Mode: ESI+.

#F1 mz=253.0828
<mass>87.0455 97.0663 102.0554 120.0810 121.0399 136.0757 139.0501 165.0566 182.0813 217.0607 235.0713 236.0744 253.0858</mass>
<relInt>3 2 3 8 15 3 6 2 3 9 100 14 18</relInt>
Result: C11H13N2O5+; most likely C11H12N2O5 as [M+H]+. No structure assigned. Estimated probability 0.91. Elutes at 0.6 min.
Candidates for C11H12N2O5 [M+H]+, with the chance of each: O=C(O)CCCC(=O)Nc1ncccc1C(=O)O (in silico) (0.15) | something else (0.85)
Peaks: 120.0810 C8H10N+ | 121.0399 C6H5N2O+ | 139.0501 C6H7N2O2+ | 217.0607 C11H9N2O3+ (loss of 2 H2O) | 235.0713 C11H11N2O4+ (loss of H2O)

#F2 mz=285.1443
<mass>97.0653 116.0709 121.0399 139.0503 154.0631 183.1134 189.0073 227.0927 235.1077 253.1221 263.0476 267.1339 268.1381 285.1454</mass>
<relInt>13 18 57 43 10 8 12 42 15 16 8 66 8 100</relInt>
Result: Formula only (level 4): C13H20N2O5, [M+H]+. Elutes at 0.6 min.
Peaks: 97.0653 C6H9O+ | 116.0709 C5H10NO2+ | 121.0399 C6H5N2O+ | 139.0503 C6H7N2O2+ | 154.0631 C8H10O3+• | 183.1134 C9H15N2O2+ | 227.0927 C11H15O5+ (loss of C2H6N2) | 235.1077 C12H15N2O3+ (loss of CH6O2) | 267.1339 C13H19N2O4+ (loss of H2O) | 285.1454 C13H21N2O5+ precursor

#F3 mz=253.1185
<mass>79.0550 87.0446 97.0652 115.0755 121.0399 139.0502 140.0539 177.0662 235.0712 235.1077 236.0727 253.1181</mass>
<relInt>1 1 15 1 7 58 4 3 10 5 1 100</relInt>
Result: Composition C12H17N2O4+; not identified further. Estimated probability 0.99. Elutes at 0.6 min.
Peaks: 97.0652 C6H9O+ | 121.0399 C6H5N2O+ | 139.0502 C6H7N2O2+ | 177.0662 C9H9N2O2+ (loss of C3H8O2) | 235.1077 C12H15N2O3+ (loss of H2O) | 253.1181 C12H17N2O4+ precursor

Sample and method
Sample origin: Homo sapiens
Acquired on: Q Exactive
Study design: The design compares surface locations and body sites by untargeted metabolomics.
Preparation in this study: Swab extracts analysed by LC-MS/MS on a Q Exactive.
This injection: material: skin swab
Data set: MS Human habitat Group 3
MassIVE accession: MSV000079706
